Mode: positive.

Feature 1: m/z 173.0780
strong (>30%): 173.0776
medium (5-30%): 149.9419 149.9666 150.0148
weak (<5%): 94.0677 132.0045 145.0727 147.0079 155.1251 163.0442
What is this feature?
No confident match or formula. Retention 2.5 min.

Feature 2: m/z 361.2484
strong (>30%): 160.0758 [C10H10NO+] 361.2484 [precursor]
medium (5-30%): 102.0544 [C4H8NO2+] 161.0783 214.1798 [C12H24NO2+]
weak (<5%): 84.0430 132.0804 142.0640 148.0758 [C9H10NO+] 249.1229
What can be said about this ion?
Ion C21H33N2O3+, likely [M+H]+ of C21H32N2O3; structure open. Likely class: Indoles and derivatives. Confidence 0.99. Retention 2.9 min.
Candidates for C21H32N2O3 [M+H]+, with the chance of each: 0.09 CCCCCCCCOC(=O)CCNCCc1c[nH]c2ccc(O)cc12 (in silico) | 0.08 CCCCC(CC)COC(=O)CCNCCc1c[nH]c2ccc(O)cc12 (in silico) | 0.83 not listed

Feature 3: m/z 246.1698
strong (>30%): 85.0275 [C4H5O2+] 246.1704 [precursor]
medium (5-30%): 187.0963 [C9H15O4+ loss of C3H9N] 229.0207
weak (<5%): 86.0283 149.0143 195.0131 197.0209 219.9614 228.0791
What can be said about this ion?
Ion formula C12H24NO4+; adduct and structure open. Confidence 0.97. Retention 2.0 min.

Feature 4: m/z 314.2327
strong (>30%): 142.0856 [C7H12NO2+] 314.2332 [precursor]
medium (5-30%): 143.0857 [C11H11+] 144.0660 [C6H10NO3+] 156.1004 [C8H14NO2+] 202.0357 202.1054 [C9H16NO4+] 203.1070 268.2281
weak (<5%): 248.2524
What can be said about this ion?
Ion formula C17H32NO4+; adduct and structure open. Confidence 0.97. Retention 2.8 min.

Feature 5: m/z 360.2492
strong (>30%): 343.2221 [C17H31N2O5+ loss of NH3] 360.2487 [precursor]
medium (5-30%): 125.0705 [C6H9N2O+] 171.0759 [C7H11N2O3+] 185.0904 [C8H13N2O3+] 231.0980 [C9H15N2O5+] 344.2267
weak (<5%): 127.0884 213.0871 297.2189
Identity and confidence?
Ion C17H34N3O5+, likely [M+H]+ of C17H33N3O5; structure open. Likely class: Carboxylic acids and derivatives. Confidence 0.73. Retention 2.6 min.

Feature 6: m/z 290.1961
strong (>30%): 118.0491 [C4H8NO3+] 178.0703 [C6H12NO5+] 290.1962 [precursor]
medium (5-30%): 132.0658 [C5H10NO3+] 160.0609 [C6H10NO4+]
weak (<5%): 90.0527 147.0715 179.0748 227.2013 244.1878 [C13H26NO3+ loss of CH2O2]
What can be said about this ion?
Ion C14H28NO5+, likely [M+H]+ of C14H27NO5; structure open. Likely class: Carboxylic acids and derivatives. Confidence 0.96. Retention 2.7 min.

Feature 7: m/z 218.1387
strong (>30%): 172.1335 [C9H18NO2+ loss of CH2O2] 218.1386 [precursor]
medium (5-30%): 84.0818 130.0851 [C6H12NO2+ loss of C4H8O2] 173.1366
weak (<5%): 126.0928 149.0160 161.0504 168.0377 195.0150
Identity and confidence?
Ion formula C10H20NO4+; adduct and structure open. Likely class: Carboxylic acids and derivatives. Confidence 1.00. Retention 1.7 min.

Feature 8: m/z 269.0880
strong (>30%): 137.0452 [C5H5N4O+]
medium (5-30%): 119.0335 136.0616 [C7H8N2O+•]
weak (<5%): 133.0497 135.0838 138.0504 149.0050 160.0705 221.9751 233.0451
Best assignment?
Ion formula C10H13N4O5+; adduct and structure open. Confidence 1.00. Retention 1.0 min.

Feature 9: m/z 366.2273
strong (>30%): 148.0759 [C9H10NO+] 194.0832 208.0960 [C11H14NO3+] 254.1013 [C12H16NO5+] 366.2263 [precursor]
medium (5-30%): 123.0425 [C7H7O2+] 209.0973 320.2205 [C19H30NO3+ loss of CH2O2]
weak (<5%): 165.0520 190.0839 [C11H12NO2+]
Annotation?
Ion C20H32NO5+, likely [M+H]+ of C20H31NO5; structure open. Confidence 0.94. Retention 2.8 min.

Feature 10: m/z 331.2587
strong (>30%): 142.0861 [C7H12NO2+] 331.2589 [precursor]
medium (5-30%): 84.0807 [C5H10N+] 130.0860 [C6H12NO2+] 143.0896 156.1020 [C8H14NO2+] 202.1067 [C9H16NO4+] 219.1347 268.2276 [C16H30NO2+ loss of CH5NO2] 314.2324 [C17H32NO4+ loss of NH3]
What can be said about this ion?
Ion formula C17H35N2O4+; adduct and structure open. Likely class: Carboxylic acids and derivatives. Confidence 0.99. Retention 2.4 min.

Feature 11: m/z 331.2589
strong (>30%): 331.2582 [precursor]
medium (5-30%): 84.0803 [C5H10N+] 130.0858 [C6H12NO2+] 142.0856 [C7H12NO2+] 156.1028 202.1077 [C9H16NO4+] 219.1348 268.2267 [C16H30NO2+ loss of CH5NO2]
weak (<5%): 159.1118 [C7H15N2O2+] 314.2348
What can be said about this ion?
Ion C17H35N2O4+, likely [M+H]+ of C17H34N2O4; structure open. Likely class: Carboxylic acids and derivatives. Confidence 0.98. Retention 2.5 min.

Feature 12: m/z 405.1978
strong (>30%): 173.1284 [C8H17N2O2+] 201.1237 [C9H17N2O3+] 205.0810 [C7H13N2O5+] 316.1496 [C13H22N3O6+ loss of C3H7NO2] 405.1982 [precursor]
medium (5-30%): 86.0959 [C5H12N+] 174.1316 187.0699 [C7H11N2O4+] 202.1263 317.1562
What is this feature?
Ion C16H29N4O8+, likely [M+H]+ of C16H28N4O8; structure open. Likely class: Polypeptides. Confidence 0.96. Retention 1.8 min.
Candidates for C16H28N4O8 [M+H]+, with the chance of each: 0.17 CC(C)CC(NC(=O)C(N)CO)C(=O)NC(CC(=O)O)C(=O)NC(C)C(=O)O (in silico) | 0.83 not listed

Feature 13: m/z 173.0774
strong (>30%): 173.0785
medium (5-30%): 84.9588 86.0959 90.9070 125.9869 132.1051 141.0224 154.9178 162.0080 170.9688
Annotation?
Unknown. Retention 0.6 min.

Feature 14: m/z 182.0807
strong (>30%): 123.0441 [C7H7O2+ loss of C2H5NO] 136.0751 [C8H10NO+ loss of CH2O2] 165.0542 [C9H9O3+ loss of NH3] 182.0793 [precursor]
medium (5-30%): 119.0478 [C8H7O+ loss of CH5NO2] 147.0417 159.9654 165.0060
weak (<5%): 91.0382 171.0200
Best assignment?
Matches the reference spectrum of Tyrosine. Formula C9H11NO3, ion [M+H]+, structure NC(Cc1ccc(O)cc1)C(=O)O. Belongs to Organic acids and derivatives > Carboxylic acids and derivatives. Retention 0.4 min.

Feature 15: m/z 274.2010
strong (>30%): 162.0759 [C6H12NO4+] 274.2009 [precursor]
medium (5-30%): 102.0543 [C4H8NO2+] 116.0698 [C5H10NO2+] 228.1966
weak (<5%): 98.0602 [C5H8NO+] 103.0554 117.0745 144.0633 163.0786
Best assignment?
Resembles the [M+H]+ spectrum of aminoadipic-acid-C10:0 (CCCCCCCCCC(=O)NC(CCCC(=O)O)C(=O)O, m/z 316.2118); the precursor differs by -C2H2O. Ion C14H28NO4+, neutral C14H27NO4. The scaffold is a hypothesis. Retention 2.7 min.

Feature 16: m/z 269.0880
strong (>30%): 137.0457 [C5H5N4O+]
medium (5-30%): 136.0618 [C7H8N2O+•] 138.0461
weak (<5%): 132.9350 169.9397 195.0257 209.0334 219.9393 251.2143 263.0539
Identity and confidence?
Inosine, O=c1nc[nH]c2c1ncn2C1OC(CO)C(O)C1O; C10H12N4O5, [M+H]+. No standard was run. Confidence 0.90. Retention 1.0 min.
Candidates for C10H12N4O5 [M+H]+, with the chance of each: 0.90 Inosine, O=c1nc[nH]c2c1ncn2C1OC(CO)C(O)C1O | 0.10 not listed

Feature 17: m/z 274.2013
strong (>30%): 162.0752 [C6H12NO4+] 274.2015 [precursor]
medium (5-30%): 102.0545 [C4H8NO2+] 116.0703 [C5H10NO2+] 228.1958 [C13H26NO2+ loss of CH2O2]
weak (<5%): 98.0584 103.0563 163.0792 181.0524 229.2046
Identity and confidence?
Ion C14H28NO4+, likely [M+H]+ of C14H27NO4; structure open. Likely class: Carboxylic acids and derivatives. Confidence 0.96. Retention 2.7 min.

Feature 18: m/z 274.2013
strong (>30%): 162.0755 [C6H12NO4+] 274.2014 [precursor]
medium (5-30%): 102.0541 [C4H8NO2+] 116.0699 [C5H10NO2+]
weak (<5%): 98.0593 [C5H8NO+] 103.0576 117.0731 144.0649 [C6H10NO3+] 163.0798 228.1960 [C13H26NO2+ loss of CH2O2]
Annotation?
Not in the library, but it fragments like aminoadipic-acid-C10:0 (CCCCCCCCCC(=O)NC(CCCC(=O)O)C(=O)O) offset by -42.0106 = -C2H2O. Ion C14H28NO4+, neutral C14H27NO4. The scaffold is a hypothesis. Retention 2.7 min.

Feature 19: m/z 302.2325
strong (>30%): 302.2322 [precursor]
medium (5-30%): 128.0704 [C6H10NO2+] 130.0858 [C6H12NO2+] 144.1021 [C7H14NO2+] 190.1066 [C8H16NO4+] 256.2282 300.2170
weak (<5%): 84.0798 [C5H10N+] 142.0875 188.0901 [C8H14NO4+]
Identity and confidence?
Ion formula C16H32NO4+; adduct and structure open. Likely class: Carboxylic acids and derivatives. Confidence 0.97. Retention 2.9 min.

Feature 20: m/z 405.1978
strong (>30%): 173.1282 [C8H17N2O2+] 188.0691 [C11H10NO2+] 201.1219 [C9H17N2O3+] 205.0818 [C7H13N2O5+] 316.1488 [C13H22N3O6+ loss of C3H7NO2] 405.1974 [precursor]
medium (5-30%): 146.0589 [C9H8NO+] 174.1311 229.1186 [C10H17N2O4+] 317.1506
What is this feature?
Ion C16H29N4O8+, likely [M+H]+ of C16H28N4O8; structure open. Confidence 0.90. Retention 1.8 min.
Candidates for C16H28N4O8 [M+H]+, with the chance of each: 0.17 CC(C)CC(NC(=O)C(N)CO)C(=O)NC(CC(=O)O)C(=O)NC(C)C(=O)O (in silico) | 0.83 not listed

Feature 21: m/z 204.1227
strong (>30%): 204.1219 [precursor]
medium (5-30%): 85.0281 [C4H5O2+] 113.0194 145.0497 [C6H9O4+ loss of C3H9N]
weak (<5%): 86.0306 90.0550 114.0202 144.1004 [C7H14NO2+ loss of C2H4O2] 146.0512 177.0237
Which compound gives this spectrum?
Ion formula C9H18NO4+; adduct and structure open. Confidence 1.00. Retention 0.4 min.

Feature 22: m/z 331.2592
strong (>30%): 331.2582 [precursor]
medium (5-30%): 84.0802 [C5H10N+] 130.0853 [C6H12NO2+] 142.0855 [C7H12NO2+] 156.1013 [C8H14NO2+] 202.1071 [C9H16NO4+] 219.1319 [C9H19N2O4+]
weak (<5%): 159.1134 268.2269 [C16H30NO2+ loss of CH5NO2] 314.2365
Which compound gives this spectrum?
Ion formula C17H35N2O4+; adduct and structure open. Likely class: Carboxylic acids and derivatives. Confidence 0.99. Retention 2.4 min.

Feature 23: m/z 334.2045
strong (>30%): 222.0785 [C8H16NO4S+] 334.2039 [precursor]
medium (5-30%): 88.0389 [C3H6NO2+] 128.0695 [C6H10NO2+] 133.0313 [C5H9O2S+] 162.0570 [C6H12NO2S+] 176.0741 [C7H14NO2S+] 288.1984 [C15H30NO2S+ loss of CH2O2]
weak (<5%): 223.0795 240.1983
Identity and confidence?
Ion C16H32NO4S+, likely [M+H]+ of C16H31NO4S; structure open. Likely class: Carboxylic acids and derivatives. Confidence 0.98. Retention 2.9 min.

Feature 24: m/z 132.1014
strong (>30%): 86.0955 [C5H12N+ loss of CH2O2] 132.1014 [precursor]
weak (<5%): 87.1009 88.0390 90.0540 [C3H8NO2+ loss of C3H6] 120.0294 122.0135
Best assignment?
Ion C6H14NO2+, likely [M+H]+ of C6H13NO2; structure open. Likely class: Carboxylic acids and derivatives. Confidence 0.99. Retention 0.4 min.
Candidates for C6H13NO2 [M+H]+, with the chance of each: 0.25 Leucine, CC(C)CC(N)C(=O)O | 0.04 2-(propylamino)propanoic acid, CCCNC(C)C(=O)O | 0.04 2-(propan-2-ylamino)propanoic acid, CC(C)NC(C)C(=O)O | 0.67 not listed

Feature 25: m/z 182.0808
strong (>30%): 123.0423 [C7H7O2+ loss of C2H5NO] 136.0752 [C8H10NO+ loss of CH2O2] 165.0545 [C9H9O3+ loss of NH3] 182.0812 [precursor]
medium (5-30%): 119.0489 [C8H7O+ loss of CH5NO2] 124.0471 141.0170 141.9602 147.0399
weak (<5%): 159.9698
Which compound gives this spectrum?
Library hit: Tyrosine; C9H11NO3; [M+H]+; NC(Cc1ccc(O)cc1)C(=O)O. Retention 0.4 min.

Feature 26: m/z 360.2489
strong (>30%): 343.2231 [C17H31N2O5+ loss of NH3] 360.2494 [precursor]
medium (5-30%): 125.0721 128.0688 [C6H10NO2+] 171.0765 [C7H11N2O3+] 185.0919 [C8H13N2O3+] 213.0873 231.0964 [C9H15N2O5+] 317.2432 [C16H33N2O4+ loss of HNCO] 344.2241
Which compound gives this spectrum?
Ion C17H34N3O5+, likely [M+H]+ of C17H33N3O5; structure open. Likely class: Carboxylic acids and derivatives. Confidence 0.73. Retention 2.6 min.

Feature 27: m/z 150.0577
strong (>30%): 104.0520 [C4H10NS+ loss of CH2O2] 133.0300 [C5H9O2S+ loss of NH3] 150.0582 [precursor]
medium (5-30%): 102.0556 [C4H8NO2+ loss of CH4S]
weak (<5%): 119.0204 132.9992 134.0378
Identity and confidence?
Methionine, CSCCC(N)C(=O)O; C5H11NO2S, [M+H]+. No standard was run. Likely class: Carboxylic acids and derivatives. Confidence 0.91. Retention 0.4 min.
Candidates for C5H11NO2S [M+H]+, with the chance of each: 0.91 Methionine, CSCCC(N)C(=O)O | 0.09 not listed

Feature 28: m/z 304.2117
strong (>30%): 304.2117 [precursor]
medium (5-30%): 132.0651 [C5H10NO3+] 146.0806 [C6H12NO3+] 174.0760 [C7H12NO4+] 192.0865 [C7H14NO5+]
weak (<5%): 86.0594 [C4H8NO+] 114.0537 [C5H8NO2+] 156.0657 [C7H10NO3+] 193.0903 258.2069 [C14H28NO3+ loss of CH2O2]
Which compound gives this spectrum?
Ion C15H30NO5+, likely [M+H]+ of C15H29NO5; structure open. Likely class: Carboxylic acids and derivatives. Confidence 1.00. Retention 2.7 min.

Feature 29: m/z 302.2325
strong (>30%): 302.2321 [precursor]
medium (5-30%): 128.0691 [C6H10NO2+] 130.0857 [C6H12NO2+] 144.1015 [C7H14NO2+] 190.1067 [C8H16NO4+] 256.2266 [C15H30NO2+ loss of CH2O2] 300.2159
weak (<5%): 126.0907 [C7H12NO+] 145.1053 188.0923
Which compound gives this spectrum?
Ion formula C16H32NO4+; adduct and structure open. Confidence 0.97. Retention 2.8 min.

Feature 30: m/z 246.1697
strong (>30%): 85.0285 [C4H5O2+] 246.1692 [precursor]
medium (5-30%): 102.0508 103.0747 [C5H11O2+] 139.0427 149.0654 175.0136 187.0967 [C9H15O4+ loss of C3H9N]
weak (<5%): 150.0592 159.1016 [C8H15O3+ loss of C4H9NO]
Best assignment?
Ion formula C12H24NO4+; adduct and structure open. Confidence 0.99. Retention 2.0 min.

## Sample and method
Sample origin: Mus musculus
Mass spectrometer: maXis
Run details: health: autism spectrum disorder model
Title: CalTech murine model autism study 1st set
